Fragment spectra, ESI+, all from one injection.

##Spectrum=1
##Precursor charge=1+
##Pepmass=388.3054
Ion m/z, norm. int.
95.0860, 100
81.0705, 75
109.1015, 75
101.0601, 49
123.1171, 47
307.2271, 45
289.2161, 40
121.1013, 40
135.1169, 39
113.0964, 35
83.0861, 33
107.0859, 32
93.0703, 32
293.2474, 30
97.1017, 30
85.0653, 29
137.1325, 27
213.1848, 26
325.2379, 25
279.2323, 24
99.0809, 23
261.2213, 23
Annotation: C21H42NO5+; most likely C21H38O5 as [M+NH4]+. No structure assigned. Retention 10.9 min.
Peak formulas, by exact mass: 81.0705 C6H9+; 83.0861 C6H11+; 85.0653 C5H9O+; 93.0703 C7H9+; 95.0860 C7H11+; 97.1017 C7H13+; 99.0809 C6H11O+; 101.0601 C5H9O2+; 107.0859 C8H11+; 109.1015 C8H13+; 113.0964 C7H13O+; 123.1171 C9H15+; 135.1169 C10H15+; 137.1325 C10H17+; 213.1848 C13H25O2+ (C8H17NO3 lost); 261.2213 C18H29O+ (C3H13NO4 lost); 279.2323 C18H31O2+ (C3H11NO3 lost); 289.2161 C19H29O2+ (C2H13NO3 lost); 293.2474 C19H33O2+ (C2H9NO3 lost); 307.2271 C19H31O3+ (C2H11NO2 lost); 325.2379 C19H33O4+ (C2H9NO lost)

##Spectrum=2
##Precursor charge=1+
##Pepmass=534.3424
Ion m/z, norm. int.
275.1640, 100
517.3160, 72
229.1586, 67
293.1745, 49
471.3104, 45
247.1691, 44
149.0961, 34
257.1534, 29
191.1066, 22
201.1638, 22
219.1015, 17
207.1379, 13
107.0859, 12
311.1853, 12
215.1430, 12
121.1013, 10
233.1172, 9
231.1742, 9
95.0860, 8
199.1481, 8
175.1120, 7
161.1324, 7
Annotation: C30H48NO7+; most likely C30H44O7 as [M+NH4]+. No structure assigned. Retention 11.0 min.
Peak formulas, by exact mass: 95.0860 C7H11+; 107.0859 C8H11+; 149.0961 C10H13O+; 161.1324 C12H17+; 175.1120 C12H15O+; 191.1066 C12H15O2+; 199.1481 C15H19+; 201.1638 C15H21+; 207.1379 C13H19O2+; 215.1430 C15H19O+; 219.1015 C13H15O3+; 229.1586 C16H21O+; 231.1742 C16H23O+; 233.1172 C14H17O3+; 247.1691 C16H23O2+; 257.1534 C17H21O2+; 275.1640 C17H23O3+; 293.1745 C17H25O4+; 311.1853 C17H27O5+; 471.3104 C29H43O5+ (CH5NO2 lost); 517.3160 C30H45O7+ (NH3 lost)

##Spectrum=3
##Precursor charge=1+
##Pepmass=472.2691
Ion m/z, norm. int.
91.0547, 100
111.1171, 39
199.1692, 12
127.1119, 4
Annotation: The ion is C27H38NO6+. Retention 11.0 min.
Peak formulas, by exact mass: 91.0547 C7H7+; 111.1171 C8H15+; 199.1692 C12H23O2+

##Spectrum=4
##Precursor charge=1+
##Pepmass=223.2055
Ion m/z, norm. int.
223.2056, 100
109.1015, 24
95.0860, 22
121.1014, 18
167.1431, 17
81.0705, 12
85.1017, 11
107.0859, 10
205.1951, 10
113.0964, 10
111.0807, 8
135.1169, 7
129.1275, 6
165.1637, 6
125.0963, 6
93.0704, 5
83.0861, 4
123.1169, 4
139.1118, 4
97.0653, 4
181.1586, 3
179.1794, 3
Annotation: The ion is C15H27O+. Retention 10.8 min.
Peak formulas, by exact mass: 81.0705 C6H9+ (C9H18O lost); 83.0861 C6H11+ (C9H16O lost); 85.1017 C6H13+ (C9H14O lost); 93.0704 C7H9+ (C8H18O lost); 95.0860 C7H11+ (C8H16O lost); 97.0653 C6H9O+ (C9H18 lost); 107.0859 C8H11+ (C7H16O lost); 109.1015 C8H13+ (C7H14O lost); 111.0807 C7H11O+ (C8H16 lost); 113.0964 C7H13O+ (C8H14 lost); 123.1169 C9H15+ (C6H12O lost); 125.0963 C8H13O+ (C7H14 lost); 129.1275 C8H17O+ (C7H10 lost); 135.1169 C10H15+ (C5H12O lost); 139.1118 C9H15O+ (C6H12 lost); 165.1637 C12H21+ (C3H6O lost); 167.1431 C11H19O+ (C4H8 lost); 179.1794 C13H23+ (C2H4O lost); 181.1586 C12H21O+ (C3H6 lost); 205.1951 C15H25+ (H2O lost); 223.2056 C15H27O+ (precursor)

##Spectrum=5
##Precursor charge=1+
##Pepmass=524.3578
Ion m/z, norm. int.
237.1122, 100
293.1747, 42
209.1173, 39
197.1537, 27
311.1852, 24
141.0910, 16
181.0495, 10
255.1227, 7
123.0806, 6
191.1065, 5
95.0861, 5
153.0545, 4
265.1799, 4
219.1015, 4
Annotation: Ion formula probably C29H50NO7+. Retention 10.9 min.
Peak formulas, by exact mass: 95.0861 C7H11+; 123.0806 C8H11O+; 141.0910 C8H13O2+; 181.0495 C9H9O4+; 191.1065 C12H15O2+; 197.1537 C12H21O2+; 209.1173 C12H17O3+; 237.1122 C13H17O4+; 255.1227 C13H19O5+; 293.1747 C17H25O4+; 311.1852 C17H27O5+

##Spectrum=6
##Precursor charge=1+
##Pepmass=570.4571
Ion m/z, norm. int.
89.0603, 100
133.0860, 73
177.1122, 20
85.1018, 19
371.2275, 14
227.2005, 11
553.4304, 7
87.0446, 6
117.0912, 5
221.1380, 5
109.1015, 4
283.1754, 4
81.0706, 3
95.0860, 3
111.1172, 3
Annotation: Level 3: related to the [M+NH4]+ ion of Polidocanol, CCCCCCCCCCCCOCCOCCOCCOCCOCCOCCOCCOCCOCCO, with -CH2O (-30.0106 Da). So [M+NH4]+ of C29H60O9. Treat the relationship as a lead only. Retention 10.9 min.
Peak formulas, by exact mass: 85.1018 C6H13+; 87.0446 C4H7O2+; 89.0603 C4H9O2+; 111.1172 C8H15+; 117.0912 C6H13O2+; 177.1122 C8H17O4+; 221.1380 C10H21O5+; 283.1754 C12H27O7+; 371.2275 C16H35O9+ (C13H29N lost)

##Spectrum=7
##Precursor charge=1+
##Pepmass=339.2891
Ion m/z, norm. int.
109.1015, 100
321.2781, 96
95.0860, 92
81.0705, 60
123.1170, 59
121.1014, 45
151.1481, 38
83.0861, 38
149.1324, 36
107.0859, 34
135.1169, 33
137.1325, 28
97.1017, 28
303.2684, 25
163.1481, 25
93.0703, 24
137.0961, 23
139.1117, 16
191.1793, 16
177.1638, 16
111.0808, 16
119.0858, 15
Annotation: The ion is C21H39O3+. Retention 10.8 min.
Peak formulas, by exact mass: 81.0705 C6H9+; 83.0861 C6H11+; 93.0703 C7H9+; 95.0860 C7H11+; 97.1017 C7H13+; 107.0859 C8H11+; 109.1015 C8H13+; 111.0808 C7H11O+; 119.0858 C9H11+; 123.1170 C9H15+; 135.1169 C10H15+; 137.0961 C9H13O+; 137.1325 C10H17+; 139.1117 C9H15O+; 149.1324 C11H17+ (C10H22O3 lost); 151.1481 C11H19+ (C10H20O3 lost); 163.1481 C12H19+ (C9H20O3 lost); 177.1638 C13H21+ (C8H18O3 lost); 191.1793 C14H23+ (C7H16O3 lost); 303.2684 C21H35O+ (2 H2O lost)

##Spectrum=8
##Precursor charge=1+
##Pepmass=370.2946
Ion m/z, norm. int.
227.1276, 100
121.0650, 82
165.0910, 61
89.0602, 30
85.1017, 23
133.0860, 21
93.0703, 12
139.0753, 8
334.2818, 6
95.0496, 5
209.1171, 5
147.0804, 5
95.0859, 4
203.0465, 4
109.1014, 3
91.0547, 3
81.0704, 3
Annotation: C21H40NO4+; most likely C21H36O4 as [M+NH4]+. No structure assigned. Retention 10.7 min.
Peak formulas, by exact mass: 85.1017 C6H13+; 93.0703 C7H9+; 95.0496 C6H7O+; 95.0859 C7H11+; 121.0650 C8H9O+; 139.0753 C8H11O2+; 147.0804 C10H11O+; 165.0910 C10H13O2+; 227.1276 C12H19O4+ (C9H21N lost)
Possible structures for C21H36O4 [M+NH4]+ (probability): CCCCCCC(C)(C)c1ccc(OCCOCCOCCO)cc1, p=0.29; not listed, p=0.71

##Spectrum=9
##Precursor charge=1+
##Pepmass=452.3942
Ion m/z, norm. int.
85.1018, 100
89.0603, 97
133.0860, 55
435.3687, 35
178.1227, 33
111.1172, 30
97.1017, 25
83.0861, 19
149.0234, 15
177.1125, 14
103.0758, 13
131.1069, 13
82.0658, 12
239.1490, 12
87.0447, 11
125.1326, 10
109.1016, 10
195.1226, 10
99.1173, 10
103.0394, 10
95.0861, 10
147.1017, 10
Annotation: The ion is C24H54NO6+. Retention 11.0 min.
Peak formulas, by exact mass: 83.0861 C6H11+; 85.1018 C6H13+; 87.0447 C4H7O2+; 95.0861 C7H11+; 97.1017 C7H13+; 99.1173 C7H15+; 103.0394 C4H7O3+; 103.0758 C5H11O2+; 109.1016 C8H13+; 111.1172 C8H15+; 125.1326 C9H17+; 131.1069 C7H15O2+; 147.1017 C7H15O3+; 178.1227 C11H16NO+; 195.1226 C8H19O5+; 239.1490 C10H23O6+; 435.3687 C24H51O6+ (NH3 lost)

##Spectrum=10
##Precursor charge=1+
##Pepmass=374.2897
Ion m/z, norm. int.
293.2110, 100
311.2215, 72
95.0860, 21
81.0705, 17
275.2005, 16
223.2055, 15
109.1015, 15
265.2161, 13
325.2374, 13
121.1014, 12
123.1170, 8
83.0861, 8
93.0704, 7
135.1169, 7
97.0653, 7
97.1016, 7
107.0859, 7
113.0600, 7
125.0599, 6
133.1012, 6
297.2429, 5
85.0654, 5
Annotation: The ion is C20H40NO5+. Retention 10.8 min.
Peak formulas, by exact mass: 81.0705 C6H9+; 83.0861 C6H11+; 85.0654 C5H9O+; 93.0704 C7H9+; 95.0860 C7H11+; 97.0653 C6H9O+; 97.1016 C7H13+; 107.0859 C8H11+; 109.1015 C8H13+; 113.0600 C6H9O2+; 123.1170 C9H15+; 125.0599 C7H9O2+; 135.1169 C10H15+; 223.2055 C15H27O+ (C5H13NO4 lost); 265.2161 C17H29O2+ (C3H11NO3 lost); 275.2005 C18H27O2+ (C2H13NO3 lost); 293.2110 C18H29O3+ (C2H11NO2 lost); 297.2429 C18H33O3+ (C2H7NO2 lost); 311.2215 C18H31O4+ (C2H9NO lost); 325.2374 C19H33O4+ (CH7NO lost)

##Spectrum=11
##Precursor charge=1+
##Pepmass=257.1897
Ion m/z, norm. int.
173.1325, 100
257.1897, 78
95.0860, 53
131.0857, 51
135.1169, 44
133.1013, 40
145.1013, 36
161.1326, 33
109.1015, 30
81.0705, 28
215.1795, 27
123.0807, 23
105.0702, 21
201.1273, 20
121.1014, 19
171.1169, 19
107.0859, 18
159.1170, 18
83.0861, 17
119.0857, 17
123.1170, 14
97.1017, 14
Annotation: The ion is C18H25O+. Retention 10.7 min.
Peak formulas, by exact mass: 81.0705 C6H9+ (C12H16O lost); 83.0861 C6H11+ (C12H14O lost); 95.0860 C7H11+ (C11H14O lost); 97.1017 C7H13+ (C11H12O lost); 105.0702 C8H9+ (C10H16O lost); 107.0859 C8H11+ (C10H14O lost); 109.1015 C8H13+ (C10H12O lost); 119.0857 C9H11+ (C9H14O lost); 123.0807 C8H11O+ (C10H14 lost); 123.1170 C9H15+ (C9H10O lost); 131.0857 C10H11+ (C8H14O lost); 135.1169 C10H15+ (C8H10O lost); 145.1013 C11H13+ (C7H12O lost); 159.1170 C12H15+ (C6H10O lost); 161.1326 C12H17+ (C6H8O lost); 171.1169 C13H15+ (C5H10O lost); 173.1325 C13H17+ (C5H8O lost); 201.1273 C14H17O+ (C4H8 lost); 215.1795 C16H23+ (C2H2O lost); 257.1897 C18H25O+ (precursor)

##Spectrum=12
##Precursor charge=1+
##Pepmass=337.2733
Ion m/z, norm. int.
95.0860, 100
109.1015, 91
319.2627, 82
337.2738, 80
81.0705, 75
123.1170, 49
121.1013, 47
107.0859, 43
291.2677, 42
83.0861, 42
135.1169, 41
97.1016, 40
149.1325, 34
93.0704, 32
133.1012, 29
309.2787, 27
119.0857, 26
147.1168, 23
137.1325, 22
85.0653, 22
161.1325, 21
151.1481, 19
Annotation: The ion is C21H37O3+. Retention 10.7 min.
Peak formulas, by exact mass: 81.0705 C6H9+; 83.0861 C6H11+; 85.0653 C5H9O+; 93.0704 C7H9+; 95.0860 C7H11+; 97.1016 C7H13+; 107.0859 C8H11+; 109.1015 C8H13+; 119.0857 C9H11+; 123.1170 C9H15+; 135.1169 C10H15+; 137.1325 C10H17+; 147.1168 C11H15+ (C10H22O3 lost); 149.1325 C11H17+ (C10H20O3 lost); 151.1481 C11H19+ (C10H18O3 lost); 161.1325 C12H17+ (C9H20O3 lost); 309.2787 C20H37O2+ (CO lost); 337.2738 C21H37O3+ (precursor)

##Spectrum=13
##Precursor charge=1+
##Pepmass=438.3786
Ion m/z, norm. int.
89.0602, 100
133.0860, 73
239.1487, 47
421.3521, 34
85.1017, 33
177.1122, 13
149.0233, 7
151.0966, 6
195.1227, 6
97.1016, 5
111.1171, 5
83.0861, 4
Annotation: C23H52NO6+; most likely C23H48O6 as [M+NH4]+. No structure assigned. Retention 10.8 min.
Peak formulas, by exact mass: 83.0861 C6H11+; 85.1017 C6H13+; 97.1016 C7H13+; 111.1171 C8H15+; 151.0966 C6H15O4+; 195.1227 C8H19O5+; 239.1487 C10H23O6+ (C13H29N lost); 421.3521 C23H49O6+ (NH3 lost)
Possible structures for C23H48O6 [M+NH4]+ (probability): 2-[2-[2-[2-(2-tridecoxyethoxy)ethoxy]ethoxy]ethoxy]ethanol, CCCCCCCCCCCCCOCCOCCOCCOCCOCCO, p=0.30; not listed, p=0.70

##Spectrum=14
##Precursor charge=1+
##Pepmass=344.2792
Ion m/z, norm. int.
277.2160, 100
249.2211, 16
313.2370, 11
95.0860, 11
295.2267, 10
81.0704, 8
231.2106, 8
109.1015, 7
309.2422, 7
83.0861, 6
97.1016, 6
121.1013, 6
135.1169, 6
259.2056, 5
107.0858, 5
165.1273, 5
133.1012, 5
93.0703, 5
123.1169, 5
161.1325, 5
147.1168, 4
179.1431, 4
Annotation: C19H38NO4+; most likely C19H34O4 as [M+NH4]+. No structure assigned. Retention 10.7 min.
Peak formulas, by exact mass: 81.0704 C6H9+; 83.0861 C6H11+; 93.0703 C7H9+; 95.0860 C7H11+; 97.1016 C7H13+; 107.0858 C8H11+; 109.1015 C8H13+; 123.1169 C9H15+; 135.1169 C10H15+; 147.1168 C11H15+ (C8H23NO4 lost); 161.1325 C12H17+ (C7H21NO4 lost); 165.1273 C11H17O+ (C8H21NO3 lost); 179.1431 C12H19O+ (C7H19NO3 lost); 231.2106 C17H27+ (C2H11NO4 lost); 249.2211 C17H29O+ (C2H9NO3 lost); 259.2056 C18H27O+ (CH11NO3 lost); 277.2160 C18H29O2+ (CH9NO2 lost); 295.2267 C18H31O3+ (CH7NO lost); 309.2422 C19H33O3+ (H2O + NH3 lost)

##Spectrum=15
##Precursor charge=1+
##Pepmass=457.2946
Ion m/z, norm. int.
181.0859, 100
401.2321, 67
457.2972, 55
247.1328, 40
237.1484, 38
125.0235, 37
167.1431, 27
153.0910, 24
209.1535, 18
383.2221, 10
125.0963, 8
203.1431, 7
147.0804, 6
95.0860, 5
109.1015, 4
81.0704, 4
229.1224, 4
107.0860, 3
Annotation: The ion is C28H41O5+. Retention 10.8 min.
Peak formulas, by exact mass: 95.0860 C7H11+; 109.1015 C8H13+; 125.0235 C6H5O3+; 125.0963 C8H13O+; 147.0804 C10H11O+; 153.0910 C9H13O2+; 167.1431 C11H19O+; 181.0859 C10H13O3+; 203.1431 C14H19O+; 209.1535 C13H21O2+; 237.1484 C14H21O3+; 247.1328 C15H19O3+; 383.2221 C24H31O4+ (C4H10O lost); 401.2321 C24H33O5+ (C4H8 lost); 457.2972 C28H41O5+ (precursor)

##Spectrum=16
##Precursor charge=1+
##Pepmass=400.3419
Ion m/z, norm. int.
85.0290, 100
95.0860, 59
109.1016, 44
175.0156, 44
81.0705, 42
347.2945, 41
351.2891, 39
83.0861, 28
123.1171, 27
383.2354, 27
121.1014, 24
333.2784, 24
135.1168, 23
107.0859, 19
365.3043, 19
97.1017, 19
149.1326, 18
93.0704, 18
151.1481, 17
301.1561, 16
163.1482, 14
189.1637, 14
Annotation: C23H46NO4+; most likely C23H42O4 as [M+NH4]+. No structure assigned. Retention 11.0 min.
Peak formulas, by exact mass: 81.0705 C6H9+; 83.0861 C6H11+; 85.0290 C4H5O2+; 93.0704 C7H9+; 95.0860 C7H11+; 97.1017 C7H13+; 107.0859 C8H11+; 109.1016 C8H13+; 123.1171 C9H15+; 135.1168 C10H15+; 149.1326 C11H17+; 151.1481 C11H19+; 163.1482 C12H19+; 189.1637 C14H21+; 347.2945 C23H39O2+ (2 H2O + NH3 lost)

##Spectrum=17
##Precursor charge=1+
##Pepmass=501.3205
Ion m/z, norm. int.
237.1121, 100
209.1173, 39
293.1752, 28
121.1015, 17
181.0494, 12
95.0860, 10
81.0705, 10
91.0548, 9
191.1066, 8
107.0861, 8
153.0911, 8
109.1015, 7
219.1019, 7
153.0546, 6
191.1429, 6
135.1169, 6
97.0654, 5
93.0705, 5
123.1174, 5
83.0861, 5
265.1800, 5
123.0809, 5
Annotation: The ion is C30H45O6+. Retention 11.0 min.
Peak formulas, by exact mass: 81.0705 C6H9+; 83.0861 C6H11+; 91.0548 C7H7+; 93.0705 C7H9+; 95.0860 C7H11+; 97.0654 C6H9O+; 107.0861 C8H11+; 109.1015 C8H13+; 123.0809 C8H11O+; 123.1174 C9H15+; 135.1169 C10H15+; 153.0546 C8H9O3+; 153.0911 C9H13O2+; 181.0494 C9H9O4+; 191.1066 C12H15O2+; 191.1429 C13H19O+; 209.1173 C12H17O3+; 219.1019 C13H15O3+; 237.1121 C13H17O4+; 265.1800 C16H25O3+; 293.1752 C17H25O4+

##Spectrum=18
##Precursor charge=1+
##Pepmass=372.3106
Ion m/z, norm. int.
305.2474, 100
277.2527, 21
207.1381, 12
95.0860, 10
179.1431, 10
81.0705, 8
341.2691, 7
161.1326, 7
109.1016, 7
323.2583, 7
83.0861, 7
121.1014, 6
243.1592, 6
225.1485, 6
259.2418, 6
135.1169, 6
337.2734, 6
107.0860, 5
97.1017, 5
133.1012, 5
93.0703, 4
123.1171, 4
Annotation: The ion is C21H42NO4+. Retention 11.0 min.
Peak formulas, by exact mass: 81.0705 C6H9+; 83.0861 C6H11+; 93.0703 C7H9+; 95.0860 C7H11+; 97.1017 C7H13+; 107.0860 C8H11+; 109.1016 C8H13+; 135.1169 C10H15+; 161.1326 C12H17+; 179.1431 C12H19O+ (C9H23NO3 lost); 243.1592 C13H23O4+ (C8H19N lost); 259.2418 C19H31+ (C2H11NO4 lost); 277.2527 C19H33O+ (C2H9NO3 lost); 305.2474 C20H33O2+ (CH9NO2 lost); 323.2583 C20H35O3+ (CH7NO lost); 341.2691 C20H37O4+ (CH5N lost)

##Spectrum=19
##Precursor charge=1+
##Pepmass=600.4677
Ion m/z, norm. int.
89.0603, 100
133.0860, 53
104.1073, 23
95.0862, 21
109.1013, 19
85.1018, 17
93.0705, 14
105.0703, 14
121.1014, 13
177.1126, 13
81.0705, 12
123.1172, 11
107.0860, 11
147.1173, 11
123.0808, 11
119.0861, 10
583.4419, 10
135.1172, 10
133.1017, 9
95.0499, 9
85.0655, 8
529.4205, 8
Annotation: The ion is C30H66NO10+. Retention 10.8 min.
Peak formulas, by exact mass: 81.0705 C6H9+; 85.0655 C5H9O+; 85.1018 C6H13+; 89.0603 C4H9O2+; 93.0705 C7H9+; 95.0499 C6H7O+; 95.0862 C7H11+; 105.0703 C8H9+; 107.0860 C8H11+; 109.1013 C8H13+; 119.0861 C9H11+; 123.0808 C8H11O+; 123.1172 C9H15+; 135.1172 C10H15+; 147.1173 C11H15+; 177.1126 C8H17O4+; 583.4419 C30H63O10+ (NH3 lost)

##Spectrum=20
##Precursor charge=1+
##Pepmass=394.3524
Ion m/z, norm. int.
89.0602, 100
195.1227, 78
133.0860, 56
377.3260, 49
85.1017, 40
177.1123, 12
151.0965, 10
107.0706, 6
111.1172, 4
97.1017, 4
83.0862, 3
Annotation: C21H48NO5+; most likely C21H44O5 as [M+NH4]+. No structure assigned. Retention 10.9 min.
Peak formulas, by exact mass: 85.1017 C6H13+; 107.0706 C4H11O3+; 111.1172 C8H15+; 151.0965 C6H15O4+; 195.1227 C8H19O5+ (C13H29N lost); 377.3260 C21H45O5+ (NH3 lost)
Possible structures for C21H44O5 [M+NH4]+ (probability): 2-[2-[2-(2-tridecoxyethoxy)ethoxy]ethoxy]ethanol, CCCCCCCCCCCCCOCCOCCOCCOCCO, p=0.13; 2-[2-[2-(2-tridecan-7-yloxyethoxy)ethoxy]ethoxy]ethanol, CCCCCCC(CCCCCC)OCCOCCOCCOCCO, p=0.06; CCCCCCCCCCCC(C)OCCOCCOCCOCCO (in silico), p=0.04; not listed, p=0.77

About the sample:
Source given for the study: environmental samples
MS platform: Q Exactive
Treatment: xenobiotic mix spike
Material: seawater extracted on PPL resin
Dose: 1 ng
Setting: coastal seawater pier
Storage ph: 2
Time: 20 h
Data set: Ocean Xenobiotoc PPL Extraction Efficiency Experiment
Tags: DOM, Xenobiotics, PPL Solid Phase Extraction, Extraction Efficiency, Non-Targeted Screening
